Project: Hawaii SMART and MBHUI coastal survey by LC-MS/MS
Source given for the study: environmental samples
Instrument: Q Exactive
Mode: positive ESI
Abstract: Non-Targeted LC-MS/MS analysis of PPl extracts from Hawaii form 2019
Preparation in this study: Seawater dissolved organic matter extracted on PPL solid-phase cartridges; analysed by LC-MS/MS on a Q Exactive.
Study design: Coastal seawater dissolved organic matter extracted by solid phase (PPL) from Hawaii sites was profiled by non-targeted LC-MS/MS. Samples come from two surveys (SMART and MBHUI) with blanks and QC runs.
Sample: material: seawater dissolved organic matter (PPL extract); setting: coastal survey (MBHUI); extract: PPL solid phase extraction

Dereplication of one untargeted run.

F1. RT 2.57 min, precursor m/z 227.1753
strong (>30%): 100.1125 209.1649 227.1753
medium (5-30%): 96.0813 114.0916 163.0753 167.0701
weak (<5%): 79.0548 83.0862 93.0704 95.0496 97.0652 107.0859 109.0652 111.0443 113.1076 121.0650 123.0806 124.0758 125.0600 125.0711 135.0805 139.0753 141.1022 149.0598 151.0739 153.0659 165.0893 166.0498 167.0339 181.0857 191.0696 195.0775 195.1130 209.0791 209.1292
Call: Ion formula C12H23N2O2+; adduct and structure open.
Assigned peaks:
- 79.0548: C6H7+
- 83.0862: C6H11+
- 93.0704: C7H9+
- 95.0496: C6H7O+
- 96.0813: C6H10N+
- 97.0652: C6H9O+
- 100.1125: C6H14N+
- 107.0859: C8H11+
- 109.0652: C7H9O+
- 111.0443: C6H7O2+
- 113.1076: C6H13N2+
- 114.0916: C6H12NO+
- 121.0650: C8H9O+
- 123.0806: C8H11O+
- 124.0758: C7H10NO+
- 125.0600: C7H9O2+
- 125.0711: C6H9N2O+
- 135.0805: C9H11O+ loss of C3H12N2O
- 139.0753: C8H11O2+ loss of C4H12N2
- 141.1022: C7H13N2O+ loss of C5H10O
- 209.1649: C12H21N2O+ loss of H2O
- 227.1753: precursor

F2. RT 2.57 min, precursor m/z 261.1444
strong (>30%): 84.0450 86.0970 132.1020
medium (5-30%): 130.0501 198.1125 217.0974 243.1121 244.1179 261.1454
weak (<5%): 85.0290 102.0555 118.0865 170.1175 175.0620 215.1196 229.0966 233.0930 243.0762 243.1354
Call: [M+H]+ of C11H20N2O5. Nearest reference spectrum gamma-Glutamylleucine, CC(C)CC(NC(=O)CCC(N)C(=O)O)C(=O)O; the fit is partial, so an isomer is as likely. Belongs to Organic acids and derivatives / Carboxylic acids and derivatives.
Assigned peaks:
- 84.0450: C4H6NO+
- 86.0970: C5H12N+
- 102.0555: C4H8NO2+
- 130.0501: C5H8NO3+
- 132.1020: C6H14NO2+
- 170.1175: C9H16NO2+ loss of C2H5NO3
- 198.1125: C10H16NO3+ loss of CH5NO2
- 243.1354: C11H19N2O4+ loss of H2O
- 244.1179: C11H18NO5+ loss of NH3
- 261.1454: precursor

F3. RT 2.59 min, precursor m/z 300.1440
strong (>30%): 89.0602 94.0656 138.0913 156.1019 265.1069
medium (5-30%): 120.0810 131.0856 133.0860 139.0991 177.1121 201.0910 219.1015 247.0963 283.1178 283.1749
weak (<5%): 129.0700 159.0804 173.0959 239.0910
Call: Ion formula C14H22NO6+; adduct and structure open.
Assigned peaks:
- 89.0602: C4H9O2+
- 131.0856: C10H11+
- 133.0860: C6H13O3+
- 156.1019: C8H14NO2+
- 159.0804: C11H11O+
- 177.1121: C8H17O4+
- 201.0910: C13H13O2+ loss of CH9NO4
- 219.1015: C13H15O3+ loss of CH7NO3
- 247.0963: C14H15O4+ loss of 2 H2O + NH3
- 283.1178: C14H19O6+ loss of NH3

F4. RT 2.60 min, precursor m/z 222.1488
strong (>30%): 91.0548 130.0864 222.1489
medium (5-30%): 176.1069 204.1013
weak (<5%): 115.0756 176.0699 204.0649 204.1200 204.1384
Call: Ion formula C13H20NO2+; adduct and structure open.
Assigned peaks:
- 91.0548: C7H7+
- 130.0864: C6H12NO2+ loss of C7H8
- 176.1069: C11H14NO+ loss of C2H6O
- 222.1489: precursor

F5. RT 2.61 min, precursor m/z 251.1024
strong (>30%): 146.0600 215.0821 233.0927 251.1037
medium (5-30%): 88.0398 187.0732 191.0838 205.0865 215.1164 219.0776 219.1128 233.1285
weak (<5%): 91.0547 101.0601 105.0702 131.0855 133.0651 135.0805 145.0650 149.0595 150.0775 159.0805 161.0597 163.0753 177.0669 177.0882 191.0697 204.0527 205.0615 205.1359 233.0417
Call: Ion formula C12H15N2O4+; adduct and structure open.
Assigned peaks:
- 88.0398: C3H6NO2+
- 145.0650: C10H9O+
- 146.0600: C9H8NO+
- 159.0805: C11H11O+ loss of CH4N2O3
- 163.0753: C10H11O2+ loss of C2H4N2O2
- 177.0669: C9H9N2O2+ loss of C3H6O2
- 205.0615: C10H9N2O3+ loss of C2H6O
- 215.0821: C12H11N2O2+ loss of 2 H2O
- 219.0776: C11H11N2O3+ loss of CH4O
- 233.0927: C12H13N2O3+ loss of H2O
- 251.1037: precursor

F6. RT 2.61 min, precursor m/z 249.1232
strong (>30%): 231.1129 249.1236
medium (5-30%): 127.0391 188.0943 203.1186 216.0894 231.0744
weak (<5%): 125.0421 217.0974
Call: Ion formula C13H17N2O3+; adduct and structure open.
Assigned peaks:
- 127.0391: C6H7O3+
- 203.1186: C12H15N2O+ loss of CH2O2
- 231.1129: C13H15N2O2+ loss of H2O
- 249.1236: precursor

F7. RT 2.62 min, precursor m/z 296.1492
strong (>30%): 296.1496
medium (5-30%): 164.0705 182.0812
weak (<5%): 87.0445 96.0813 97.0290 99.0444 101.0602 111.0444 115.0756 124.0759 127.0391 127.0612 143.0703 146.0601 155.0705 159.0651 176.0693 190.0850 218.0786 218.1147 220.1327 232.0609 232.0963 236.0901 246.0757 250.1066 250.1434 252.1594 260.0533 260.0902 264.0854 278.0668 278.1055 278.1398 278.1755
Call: Ion formula C15H22NO5+; adduct and structure open.
Assigned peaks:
- 87.0445: C4H7O2+
- 96.0813: C6H10N+
- 99.0444: C5H7O2+
- 101.0602: C5H9O2+
- 111.0444: C6H7O2+
- 115.0756: C6H11O2+
- 124.0759: C7H10NO+
- 127.0391: C6H7O3+
- 146.0601: C9H8NO+
- 155.0705: C8H11O3+
- 159.0651: C7H11O4+
- 164.0705: C9H10NO2+
- 182.0812: C9H12NO3+
- 252.1594: C14H22NO3+ loss of CO2
- 278.1398: C15H20NO4+ loss of H2O
- 296.1496: precursor

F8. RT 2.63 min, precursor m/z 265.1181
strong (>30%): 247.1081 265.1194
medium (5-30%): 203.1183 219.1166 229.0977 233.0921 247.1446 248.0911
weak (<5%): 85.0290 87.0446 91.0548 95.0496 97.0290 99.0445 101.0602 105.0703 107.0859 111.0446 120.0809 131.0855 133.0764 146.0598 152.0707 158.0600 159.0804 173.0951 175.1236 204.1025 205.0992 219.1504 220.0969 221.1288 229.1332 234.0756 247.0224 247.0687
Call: Ion formula C13H17N2O4+; adduct and structure open.
Assigned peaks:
- 87.0446: C4H7O2+
- 101.0602: C5H9O2+
- 131.0855: C10H11+
- 133.0764: C8H9N2+
- 159.0804: C11H11O+
- 203.1183: C12H15N2O+ loss of CH2O3
- 204.1025: C12H14NO2+ loss of CH3NO2
- 221.1288: C12H17N2O2+ loss of CO2
- 229.0977: C13H13N2O2+ loss of 2 H2O
- 233.0921: C12H13N2O3+ loss of CH4O
- 247.1081: C13H15N2O3+ loss of H2O
- 265.1194: precursor

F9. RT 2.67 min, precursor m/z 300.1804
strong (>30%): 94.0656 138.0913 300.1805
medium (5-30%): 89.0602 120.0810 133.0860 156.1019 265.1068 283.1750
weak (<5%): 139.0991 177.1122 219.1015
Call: [M+H]+ of C15H25NO5. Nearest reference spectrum Rinderine, CC(C)C(O)(C(=O)OCC1=CCN2CCC(O)C12)C(C)O; the fit is partial, so an isomer is as likely. Compound class: Alkaloids and derivatives.
Assigned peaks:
- 94.0656: C6H8N+
- 120.0810: C8H10N+
- 138.0913: C8H12NO+
- 156.1019: C8H14NO2+
- 300.1805: precursor

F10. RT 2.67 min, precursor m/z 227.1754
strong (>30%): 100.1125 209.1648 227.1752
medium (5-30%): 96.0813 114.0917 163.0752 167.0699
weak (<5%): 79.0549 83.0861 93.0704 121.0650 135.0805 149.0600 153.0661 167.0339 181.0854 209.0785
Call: Ion formula C12H23N2O2+; adduct and structure open.
Assigned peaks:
- 96.0813: C6H10N+
- 100.1125: C6H14N+
- 114.0917: C6H12NO+
- 121.0650: C8H9O+
- 135.0805: C9H11O+ loss of C3H12N2O
- 209.1648: C12H21N2O+ loss of H2O
- 227.1752: precursor
Possible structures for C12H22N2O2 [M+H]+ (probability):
- 1,8-diazacyclotetradecane-2,7-dione, O=C1CCCCC(=O)NCCCCCCN1: 41%
- other: 59%

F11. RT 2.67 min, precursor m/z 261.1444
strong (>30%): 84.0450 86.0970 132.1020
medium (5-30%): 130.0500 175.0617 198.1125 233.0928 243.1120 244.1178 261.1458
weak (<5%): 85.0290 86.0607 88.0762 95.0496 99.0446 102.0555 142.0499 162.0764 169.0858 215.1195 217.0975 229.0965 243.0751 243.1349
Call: [M+H]+ of C11H20N2O5. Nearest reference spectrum gamma-Glutamylleucine, CC(C)CC(NC(=O)CCC(N)C(=O)O)C(=O)O; the fit is partial, so an isomer is as likely. (Carboxylic acids and derivatives).
Assigned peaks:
- 84.0450: C4H6NO+
- 86.0607: C4H8NO+
- 86.0970: C5H12N+
- 102.0555: C4H8NO2+
- 130.0500: C5H8NO3+
- 132.1020: C6H14NO2+
- 142.0499: C6H8NO3+
- 169.0858: C9H13O3+ loss of C2H8N2O2
- 198.1125: C10H16NO3+ loss of CH5NO2
- 243.1349: C11H19N2O4+ loss of H2O
- 244.1178: C11H18NO5+ loss of NH3
- 261.1458: precursor

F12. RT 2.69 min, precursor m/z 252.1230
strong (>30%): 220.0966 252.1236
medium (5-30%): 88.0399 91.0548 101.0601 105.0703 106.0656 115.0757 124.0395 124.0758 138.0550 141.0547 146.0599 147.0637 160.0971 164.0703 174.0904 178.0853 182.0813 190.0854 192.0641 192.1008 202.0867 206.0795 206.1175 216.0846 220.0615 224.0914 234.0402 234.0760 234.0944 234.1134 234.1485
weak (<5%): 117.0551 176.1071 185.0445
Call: C13H18NO4+; most likely C13H17NO4 as [M+H]+. No structure assigned.
Assigned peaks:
- 88.0399: C3H6NO2+
- 91.0548: C7H7+
- 101.0601: C5H9O2+
- 105.0703: C8H9+
- 106.0656: C7H8N+
- 115.0757: C6H11O2+
- 117.0551: C5H9O3+
- 124.0395: C6H6NO2+
- 124.0758: C7H10NO+
- 138.0550: C7H8NO2+
- 141.0547: C7H9O3+
- 146.0599: C9H8NO+
- 160.0971: C7H14NO3+ loss of C6H4O
- 164.0703: C9H10NO2+ loss of C4H8O2
- 176.1071: C11H14NO+ loss of C2H4O3
- 182.0813: C9H12NO3+ loss of C4H6O
- 202.0867: C12H12NO2+ loss of CH6O2
- 206.1175: C12H16NO2+ loss of CH2O2
- 220.0966: C12H14NO3+ loss of CH4O
- 234.1134: C13H16NO3+ loss of H2O
- 252.1236: precursor

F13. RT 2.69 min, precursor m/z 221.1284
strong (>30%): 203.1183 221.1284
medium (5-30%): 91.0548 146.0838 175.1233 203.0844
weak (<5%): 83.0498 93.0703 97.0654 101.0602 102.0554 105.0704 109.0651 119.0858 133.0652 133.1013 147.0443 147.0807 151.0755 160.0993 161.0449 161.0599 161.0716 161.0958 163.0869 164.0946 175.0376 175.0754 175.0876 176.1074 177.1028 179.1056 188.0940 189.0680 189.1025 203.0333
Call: C12H17N2O2+; most likely C12H16N2O2 as [M+H]+. No structure assigned.
Assigned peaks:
- 91.0548: C7H7+
- 93.0703: C7H9+
- 102.0554: C4H8NO2+
- 105.0704: C8H9+
- 119.0858: C9H11+
- 133.0652: C9H9O+ loss of C3H8N2O
- 133.1013: C10H13+ loss of C2H4N2O2
- 146.0838: C9H10N2+•
- 147.0807: C10H11O+ loss of C2H6N2O
- 161.0599: C10H9O2+ loss of C2H8N2
- 161.0716: C9H9N2O+ loss of C3H8O
- 161.0958: C11H13O+ loss of CH4N2O
- 163.0869: C9H11N2O+ loss of C3H6O
- 175.0754: C11H11O2+ loss of CH6N2
- 175.0876: C10H11N2O+ loss of C2H6O
- 175.1233: C11H15N2+ loss of CH2O2
- 177.1028: C10H13N2O+ loss of C2H4O
- 189.1025: C11H13N2O+ loss of CH4O
- 203.1183: C12H15N2O+ loss of H2O
- 221.1284: precursor

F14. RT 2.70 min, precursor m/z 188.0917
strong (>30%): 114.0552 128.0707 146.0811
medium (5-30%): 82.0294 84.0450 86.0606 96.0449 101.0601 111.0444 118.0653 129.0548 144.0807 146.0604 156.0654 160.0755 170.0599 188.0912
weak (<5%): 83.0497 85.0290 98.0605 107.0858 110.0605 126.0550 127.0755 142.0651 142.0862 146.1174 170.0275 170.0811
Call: Ion formula C8H14NO4+; adduct and structure open. Class: Organooxygen compounds.
Assigned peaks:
- 82.0294: C4H4NO+
- 83.0497: C5H7O+
- 84.0450: C4H6NO+
- 86.0606: C4H8NO+
- 96.0449: C5H6NO+ loss of C3H8O3
- 101.0601: C5H9O2+ loss of C3H5NO2
- 110.0605: C6H8NO+ loss of C2H6O3
- 111.0444: C6H7O2+ loss of C2H7NO2
- 114.0552: C5H8NO2+ loss of C3H6O2
- 127.0755: C7H11O2+ loss of CH3NO2
- 128.0707: C6H10NO2+ loss of C2H4O2
- 129.0548: C6H9O3+ loss of C2H5NO
- 146.0811: C6H12NO3+ loss of C2H2O
- 156.0654: C7H10NO3+ loss of CH4O
- 170.0811: C8H12NO3+ loss of H2O
- 188.0912: precursor

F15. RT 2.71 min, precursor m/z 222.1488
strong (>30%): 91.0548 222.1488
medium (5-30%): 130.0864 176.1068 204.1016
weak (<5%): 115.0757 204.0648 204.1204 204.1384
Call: Ion formula C13H20NO2+; adduct and structure open.
Assigned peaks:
- 91.0548: C7H7+
- 115.0757: C6H11O2+
- 130.0864: C6H12NO2+ loss of C7H8
- 176.1068: C11H14NO+ loss of C2H6O
- 222.1488: precursor

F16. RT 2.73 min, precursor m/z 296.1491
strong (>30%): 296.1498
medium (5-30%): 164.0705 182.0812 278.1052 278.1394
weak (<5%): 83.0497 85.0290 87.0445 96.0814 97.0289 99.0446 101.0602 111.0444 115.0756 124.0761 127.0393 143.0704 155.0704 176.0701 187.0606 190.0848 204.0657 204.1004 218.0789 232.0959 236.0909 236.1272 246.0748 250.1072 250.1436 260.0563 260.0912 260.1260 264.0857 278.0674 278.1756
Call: Ion formula C15H22NO5+; adduct and structure open.
Assigned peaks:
- 83.0497: C5H7O+
- 85.0290: C4H5O2+
- 87.0445: C4H7O2+
- 96.0814: C6H10N+
- 97.0289: C5H5O2+
- 99.0446: C5H7O2+
- 101.0602: C5H9O2+
- 111.0444: C6H7O2+
- 115.0756: C6H11O2+
- 124.0761: C7H10NO+
- 127.0393: C6H7O3+
- 143.0704: C7H11O3+
- 155.0704: C8H11O3+
- 164.0705: C9H10NO2+
- 182.0812: C9H12NO3+
- 187.0606: C8H11O5+
- 250.1072: C13H16NO4+ loss of C2H6O
- 250.1436: C14H20NO3+ loss of CH2O2
- 278.1394: C15H20NO4+ loss of H2O
- 296.1498: precursor

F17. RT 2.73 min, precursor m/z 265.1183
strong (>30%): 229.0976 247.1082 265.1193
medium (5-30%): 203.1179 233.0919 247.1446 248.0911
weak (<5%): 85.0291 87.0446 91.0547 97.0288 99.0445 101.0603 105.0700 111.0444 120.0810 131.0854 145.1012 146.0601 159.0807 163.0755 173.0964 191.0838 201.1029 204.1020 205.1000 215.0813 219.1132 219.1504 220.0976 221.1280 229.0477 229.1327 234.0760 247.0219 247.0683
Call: Ion formula C13H17N2O4+; adduct and structure open.
Assigned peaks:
- 87.0446: C4H7O2+
- 99.0445: C5H7O2+
- 101.0603: C5H9O2+
- 111.0444: C6H7O2+
- 120.0810: C8H10N+
- 131.0854: C10H11+
- 159.0807: C11H11O+
- 203.1179: C12H15N2O+ loss of CH2O3
- 204.1020: C12H14NO2+ loss of CH3NO2
- 215.0813: C12H11N2O2+ loss of CH6O2
- 219.1132: C12H15N2O2+ loss of CH2O2
- 229.0976: C13H13N2O2+ loss of 2 H2O
- 233.0919: C12H13N2O3+ loss of CH4O
- 234.0760: C12H12NO4+ loss of CH5N
- 247.1082: C13H15N2O3+ loss of H2O
- 265.1193: precursor

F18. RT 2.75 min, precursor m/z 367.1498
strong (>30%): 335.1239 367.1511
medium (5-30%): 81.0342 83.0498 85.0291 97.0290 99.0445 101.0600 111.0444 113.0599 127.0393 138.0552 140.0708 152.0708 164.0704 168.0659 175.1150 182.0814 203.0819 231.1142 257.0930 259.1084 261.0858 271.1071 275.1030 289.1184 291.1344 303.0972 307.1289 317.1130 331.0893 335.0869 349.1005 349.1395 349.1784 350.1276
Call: C17H23N2O7+; most likely C17H22N2O7 as [M+H]+. No structure assigned.
Assigned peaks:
- 81.0342: C5H5O+
- 83.0498: C5H7O+
- 85.0291: C4H5O2+
- 97.0290: C5H5O2+
- 99.0445: C5H7O2+
- 101.0600: C5H9O2+
- 111.0444: C6H7O2+
- 113.0599: C6H9O2+
- 127.0393: C6H7O3+
- 138.0552: C7H8NO2+
- 140.0708: C7H10NO2+
- 152.0708: C8H10NO2+
- 164.0704: C9H10NO2+
- 168.0659: C8H10NO3+
- 182.0814: C9H12NO3+
- 203.0819: C11H11N2O2+
- 231.1142: C13H15N2O2+
- 257.0930: C14H13N2O3+
- 259.1084: C14H15N2O3+
- 261.0858: C10H15NO7+•
- 275.1030: C14H15N2O4+ loss of C3H8O3
- 289.1184: C15H17N2O4+ loss of C2H6O3
- 291.1344: C15H19N2O4+ loss of C2H4O3
- 307.1289: C15H19N2O5+ loss of C2H4O2
- 335.1239: C16H19N2O6+ loss of CH4O
- 349.1395: C17H21N2O6+ loss of H2O
- 367.1511: precursor
